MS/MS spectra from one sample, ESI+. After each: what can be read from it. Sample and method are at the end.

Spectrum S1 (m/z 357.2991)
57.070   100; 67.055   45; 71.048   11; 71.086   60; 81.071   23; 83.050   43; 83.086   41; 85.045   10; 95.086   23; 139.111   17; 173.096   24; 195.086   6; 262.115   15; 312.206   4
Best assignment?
Composition C21H41O4+; not identified further. It comes off at 5.7 min.
Fragment ions: 139.111 = C9H15O+; 95.086 = C7H11+; 83.086 = C6H11+; 83.050 = C5H7O+; 81.071 = C6H9+; 71.086 = C5H11+; 71.048 = C4H7O+; 67.055 = C5H7+; 57.070 = C4H9+

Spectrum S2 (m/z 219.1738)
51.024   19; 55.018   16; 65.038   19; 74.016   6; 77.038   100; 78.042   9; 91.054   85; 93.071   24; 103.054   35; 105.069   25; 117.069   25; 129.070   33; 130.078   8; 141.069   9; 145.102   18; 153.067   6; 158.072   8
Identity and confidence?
Composition C15H23O+; not identified further. It comes off at 6.0 min.
Fragment ions: 145.102 = C11H13+ (C4H10O lost); 117.069 = C9H9+ (C6H14O lost); 103.054 = C8H7+ (C7H16O lost); 91.054 = C7H7+ (C8H16O lost); 77.038 = C6H5+ (C9H18O lost); 65.038 = C5H5+ (C10H18O lost); 55.018 = C3H3O+ (C12H20 lost); 51.024 = C4H3+ (C11H20O lost)

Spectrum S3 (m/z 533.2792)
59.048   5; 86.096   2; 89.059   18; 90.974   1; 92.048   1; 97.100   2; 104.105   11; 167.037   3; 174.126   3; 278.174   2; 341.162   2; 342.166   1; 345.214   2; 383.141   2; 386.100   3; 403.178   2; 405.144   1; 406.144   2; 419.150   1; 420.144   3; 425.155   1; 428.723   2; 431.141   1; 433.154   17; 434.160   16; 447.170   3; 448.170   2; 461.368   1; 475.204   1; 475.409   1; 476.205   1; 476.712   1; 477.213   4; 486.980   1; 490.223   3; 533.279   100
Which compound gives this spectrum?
Ion C35H37N2O3+, likely [M+H]+ of C35H36N2O3; structure open. Class: Benzopyrans. It comes off at 5.6 min.
Ranked candidates for C35H36N2O3 [M+H]+: 2-Anilino-3-methyl-6-(dibutylamino)fluoran, CCCCN(CCCC)c1ccc2c(c1)Oc1cc(C)c(Nc3ccccc3)cc1C21OC(=O)c2ccccc21, p=30%; Cc1cc2c(cc1Nc1ccccc1)C1(OC(=O)c3ccccc31)c1ccc(N(CC(C)C)CC(C)C)cc1O2, p=10%; CCCCN(CCCC)c1ccc2c(c1)Oc1cc(Nc3ccccc3)c(C)cc1C21OC(=O)c2ccccc21, p=4%; CCCCN(CCCC)c1ccc2c(c1)C1(OC(=O)c3ccccc31)c1cc(Nc3ccccc3)c(C)cc1O2, p=4%; none of these, p=52%
Fragment ions: 533.279 = C35H37N2O3+ precursor; 490.223 = C32H30N2O3+•; 475.204 = C31H27N2O3+ (C4H10 lost); 447.170 = C29H23N2O3+ (C6H14 lost); 434.160 = C28H22N2O3+•; 433.154 = C28H21N2O3+ (C7H16 lost); 406.144 = C27H20NO3+ (C8H17N lost); 278.174 = C16H24NO3+; 86.096 = C5H12N+; 59.048 = C3H7O+

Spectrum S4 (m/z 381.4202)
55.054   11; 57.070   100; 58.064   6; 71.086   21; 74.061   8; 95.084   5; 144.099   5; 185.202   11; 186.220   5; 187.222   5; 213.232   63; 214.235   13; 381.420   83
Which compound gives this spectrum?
Ion C25H53N2+, likely [M+H]+ of C25H52N2; structure open. Class: Organonitrogen compounds. It comes off at 6.1 min.
Ranked candidates for C25H52N2 [M+H]+: N,N'-didodecylmethanimidamide, CCCCCCCCCCCCN=CNCCCCCCCCCCCC, p=43%; N,N-didodecylmethanimidamide, CCCCCCCCCCCCN(C=N)CCCCCCCCCCCC, p=5%; none of these, p=52%
Fragment ions: 381.420 = C25H53N2+ precursor; 213.232 = C13H29N2+ (C12H24 lost); 185.202 = C11H25N2+ (C14H28 lost); 71.086 = C5H11+; 58.064 = C3H8N+; 57.070 = C4H9+; 55.054 = C4H7+

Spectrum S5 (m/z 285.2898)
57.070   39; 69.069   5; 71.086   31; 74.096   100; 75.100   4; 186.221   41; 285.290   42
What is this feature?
Ion C17H37N2O+, likely [M+H]+ of C17H36N2O; structure open. Class: Organic carbonic acids and derivatives. It comes off at 5.5 min.
Ranked candidates for C17H36N2O [M+H]+: 1-butyl-3-dodecylurea, CCCCCCCCCCCCNC(=O)NCCCC, p=19%; none of these, p=81%
Fragment ions: 285.290 = C17H37N2O+ precursor; 186.221 = C12H28N+ (C5H9NO lost); 74.096 = C4H12N+; 71.086 = C5H11+; 57.070 = C4H9+

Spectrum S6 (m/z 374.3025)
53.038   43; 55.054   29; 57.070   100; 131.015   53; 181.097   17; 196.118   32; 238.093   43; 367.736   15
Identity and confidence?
Composition C22H41NNaO2+; not identified further. This ion alone may not settle the call. It comes off at 5.9 min.
Fragment ions: 57.070 = C4H9+; 55.054 = C4H7+; 53.038 = C4H5+

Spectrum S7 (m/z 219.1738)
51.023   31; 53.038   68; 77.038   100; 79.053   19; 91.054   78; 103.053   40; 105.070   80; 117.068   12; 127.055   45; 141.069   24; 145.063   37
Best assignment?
Composition C15H23O+; not identified further. It comes off at 6.0 min.
Fragment ions: 105.070 = C8H9+ (C7H14O lost); 91.054 = C7H7+ (C8H16O lost); 79.053 = C6H7+ (C9H16O lost); 77.038 = C6H5+ (C9H18O lost); 53.038 = C4H5+ (C11H18O lost); 51.023 = C4H3+ (C11H20O lost)

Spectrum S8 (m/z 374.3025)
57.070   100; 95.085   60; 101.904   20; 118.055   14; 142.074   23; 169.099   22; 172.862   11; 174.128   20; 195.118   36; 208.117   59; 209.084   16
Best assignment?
Composition C22H41NNaO2+; not identified further. This ion alone may not settle the call. It comes off at 5.8 min.
Fragment ions: 174.128 = C12H16N+; 95.085 = C7H11+; 57.070 = C4H9+

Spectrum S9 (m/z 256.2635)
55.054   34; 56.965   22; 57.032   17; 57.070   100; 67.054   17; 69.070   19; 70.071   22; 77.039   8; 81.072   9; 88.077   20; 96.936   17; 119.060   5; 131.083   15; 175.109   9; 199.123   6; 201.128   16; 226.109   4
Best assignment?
Ion C16H34NO+, likely [M+H]+ of C16H33NO; structure open. It comes off at 5.9 min.
Fragment ions: 88.077 = C4H10NO+ (C12H24 lost); 69.070 = C5H9+ (C11H25NO lost); 67.054 = C5H7+ (C11H27NO lost); 57.070 = C4H9+ (C12H25NO lost); 55.054 = C4H7+

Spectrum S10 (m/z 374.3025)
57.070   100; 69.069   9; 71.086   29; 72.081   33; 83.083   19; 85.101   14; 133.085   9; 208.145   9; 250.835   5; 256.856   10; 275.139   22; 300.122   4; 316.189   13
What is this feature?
Composition C22H41NNaO2+; not identified further. This ion alone may not settle the call. It comes off at 5.7 min.
Fragment ions: 85.101 = C6H13+; 72.081 = C4H10N+; 71.086 = C5H11+; 69.069 = C5H9+; 57.070 = C4H9+

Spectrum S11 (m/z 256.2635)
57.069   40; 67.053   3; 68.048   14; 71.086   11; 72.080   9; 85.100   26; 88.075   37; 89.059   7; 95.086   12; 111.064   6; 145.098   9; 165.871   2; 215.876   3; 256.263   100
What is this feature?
Ion C16H34NO+, likely [M+H]+ of C16H33NO; structure open. It comes off at 5.8 min.
Ranked candidates: Lauryldiethanolamine, CCCCCCCCCCCCN(CCO)CCO as [M+H-H2O]+, p=16%; Palmitamide, CCCCCCCCCCCCCCCC(N)=O as [M+H]+, p=3%; none of these, p=81%
Fragment ions: 256.263 = C16H34NO+ precursor; 95.086 = C7H11+ (C9H23NO lost); 88.075 = C4H10NO+ (C12H24 lost); 72.080 = C4H10N+ (C12H24O lost); 71.086 = C5H11+ (C11H23NO lost); 57.069 = C4H9+ (C12H25NO lost)

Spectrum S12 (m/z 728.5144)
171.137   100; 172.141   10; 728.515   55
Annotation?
Ion C36H74NO13+, likely [M+NH4]+ of C36H70O13; structure open. It comes off at 5.7 min.
Ranked candidates for C36H70O13 [M+NH4]+: CCCCCCCC(=O)OCCOCCOCCOCCOCCOCCOCCOCCOCCOCCOC(=O)CCCCCCC, p=45%; CCCCCCCC(=O)OCCOCCOCCOCCOCCOCCOCCOCCOCCOCCOC(=O)C(CC)CCCC, p=15%; CCCCC(CC)C(=O)OCCOCCOCCOCCOCCOCCOCCOCCOCCOCCOC(=O)C(CC)CCCC, p=4%; none of these, p=36%
Fragment ions: 728.515 = C36H74NO13+ precursor; 171.137 = C10H19O2+

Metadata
Sample origin: Tunicata
Instrument: 6545 Q-TOF LC/MS
Preparation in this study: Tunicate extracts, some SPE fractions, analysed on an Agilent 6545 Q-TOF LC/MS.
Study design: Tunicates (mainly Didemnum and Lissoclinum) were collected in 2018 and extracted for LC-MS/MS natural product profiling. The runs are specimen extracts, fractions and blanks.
Method: Agilent 6545 Q-TOF LC/MS
Material: tunicate
Project: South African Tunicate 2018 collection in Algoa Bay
